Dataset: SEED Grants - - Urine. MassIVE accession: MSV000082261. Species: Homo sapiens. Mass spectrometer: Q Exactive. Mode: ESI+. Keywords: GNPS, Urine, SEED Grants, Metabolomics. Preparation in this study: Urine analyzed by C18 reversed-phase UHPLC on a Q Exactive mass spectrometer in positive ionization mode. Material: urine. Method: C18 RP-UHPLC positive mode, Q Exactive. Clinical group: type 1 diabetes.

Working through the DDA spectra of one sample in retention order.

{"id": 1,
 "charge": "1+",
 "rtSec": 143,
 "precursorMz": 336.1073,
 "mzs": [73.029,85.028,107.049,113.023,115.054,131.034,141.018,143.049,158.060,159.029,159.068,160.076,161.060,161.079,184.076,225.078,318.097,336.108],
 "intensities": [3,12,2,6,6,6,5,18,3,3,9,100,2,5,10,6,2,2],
 "ann": ["","C4H5O2+","","C5H5O3+","C9H7+","C5H7O4+","C6H5O4+","C10H7O+","","","","C10H10NO+","","","C12H10NO+","","","C16H18NO7+ (precursor)"]}
Interpretation: Likely formula C16H17NO7 ([M+H]+, ion C16H18NO7+). Class: Organooxygen compounds. Confidence 0.99.

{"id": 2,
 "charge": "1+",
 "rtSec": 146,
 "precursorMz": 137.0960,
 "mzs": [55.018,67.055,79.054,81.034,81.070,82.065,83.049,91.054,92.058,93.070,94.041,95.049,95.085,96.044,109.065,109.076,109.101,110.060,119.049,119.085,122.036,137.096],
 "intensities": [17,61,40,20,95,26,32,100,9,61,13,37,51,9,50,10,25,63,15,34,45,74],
 "ann": ["C3H3O+ (loss of C6H10)","C5H7+ (loss of C4H6O)","C6H7+ (loss of C3H6O)","C5H5O+ (loss of C4H8)","C6H9+ (loss of C3H4O)","","C5H7O+ (loss of C4H6)","C7H7+ (loss of C2H6O)","","C7H9+ (loss of C2H4O)","C6H6O+•","C6H7O+ (loss of C3H6)","C7H11+ (loss of C2H2O)","","C7H9O+ (loss of C2H4)","","C8H13+ (loss of CO)","","","C9H11+ (loss of H2O)","","C9H13O+ (precursor)"]}
Interpretation: Ion formula C9H13O+; adduct and structure open. Confidence 1.00.

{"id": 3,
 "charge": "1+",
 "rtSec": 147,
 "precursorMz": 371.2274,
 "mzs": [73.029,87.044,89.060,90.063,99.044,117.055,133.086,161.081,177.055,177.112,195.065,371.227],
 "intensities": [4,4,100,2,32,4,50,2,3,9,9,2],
 "ann": ["","","C4H9O2+","","C5H7O2+","","C6H13O3+","","","C8H17O4+","C10H11O4+","C16H35O9+ (precursor)"]}
Interpretation: Ion formula C16H35O9+; adduct and structure open. Confidence 0.99.

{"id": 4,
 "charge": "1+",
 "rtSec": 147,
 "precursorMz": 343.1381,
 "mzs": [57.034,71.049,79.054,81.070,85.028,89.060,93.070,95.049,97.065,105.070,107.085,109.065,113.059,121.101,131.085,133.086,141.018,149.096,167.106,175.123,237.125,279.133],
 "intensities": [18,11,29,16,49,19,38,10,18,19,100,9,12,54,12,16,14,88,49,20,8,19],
 "ann": ["C3H5O+","C4H7O+","C6H7+","C6H9+","C4H5O2+","C4H9O2+","C7H9+","C6H7O+","C6H9O+","C8H9+","C8H11+","C7H9O+","C6H9O2+","C9H13+","C10H11+","C6H13O3+","C6H5O4+","C10H13O+","C10H15O2+","","",""]}
Interpretation: Ion formula C16H23O8+; adduct and structure open. Confidence 0.98.

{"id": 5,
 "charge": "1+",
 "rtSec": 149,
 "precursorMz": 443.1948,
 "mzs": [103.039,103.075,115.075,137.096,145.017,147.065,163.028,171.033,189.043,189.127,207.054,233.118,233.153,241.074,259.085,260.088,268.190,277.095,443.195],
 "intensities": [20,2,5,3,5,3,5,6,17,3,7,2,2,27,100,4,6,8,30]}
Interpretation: Unknown.

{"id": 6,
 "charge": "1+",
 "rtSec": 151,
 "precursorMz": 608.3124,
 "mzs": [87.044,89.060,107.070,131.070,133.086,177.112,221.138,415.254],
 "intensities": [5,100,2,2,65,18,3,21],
 "ann": ["C4H7O2+","C4H9O2+","","","C6H13O3+","C8H17O4+","","C18H39O10+"]}
Interpretation: Likely formula C24H46O16 ([M+NH4]+, ion C24H50NO16+). Class: Organooxygen compounds. Confidence 0.96.
Chance of each structure for C24H46O16 [M+NH4]+: O=C(O)C1OC(OCCOCCOCCOCCOCCOCCOCCOCCOCCO)C(O)C(O)C1O (in silico): 12%; other: 88%

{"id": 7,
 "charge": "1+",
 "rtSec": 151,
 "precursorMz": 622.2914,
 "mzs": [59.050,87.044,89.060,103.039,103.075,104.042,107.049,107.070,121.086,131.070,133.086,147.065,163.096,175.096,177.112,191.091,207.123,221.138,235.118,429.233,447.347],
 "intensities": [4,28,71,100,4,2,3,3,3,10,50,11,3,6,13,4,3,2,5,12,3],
 "ann": ["","C4H7O2+","C4H9O2+","C4H7O3+","C5H11O2+","","","","","C6H11O3+","C6H13O3+","C6H11O4+","","C8H15O4+","C8H17O4+","C8H15O5+","","","C10H19O6+","C18H37O11+",""]}
Interpretation: Likely formula C24H44O17 ([M+NH4]+, ion C24H48NO17+). Class: Organooxygen compounds. Confidence 0.97.
Chance of each structure for C24H44O17 [M+NH4]+: O=C(COCCOCCOCCOCCOCCOCCOCCOCCO)OC1OC(C(=O)O)C(O)C(O)C1O (in silico): 14%; other: 86%

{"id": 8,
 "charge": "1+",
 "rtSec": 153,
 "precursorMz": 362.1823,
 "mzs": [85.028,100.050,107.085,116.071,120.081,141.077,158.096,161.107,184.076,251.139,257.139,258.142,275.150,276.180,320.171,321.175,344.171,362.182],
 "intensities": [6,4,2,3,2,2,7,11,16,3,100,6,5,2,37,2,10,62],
 "ann": ["C4H5O2+","C3H6N3O+","","","","","C11H12N+","C10H13N2+","C12H10NO+","","C14H17N4O+","","C14H19N4O2+ (loss of C3H5NO2)","","C15H22N5O3+ (loss of C2H2O)","","C17H22N5O3+ (loss of H2O)","C17H24N5O4+ (precursor)"]}
Interpretation: Level 4: C17H23N5O4 | [M+H]+.
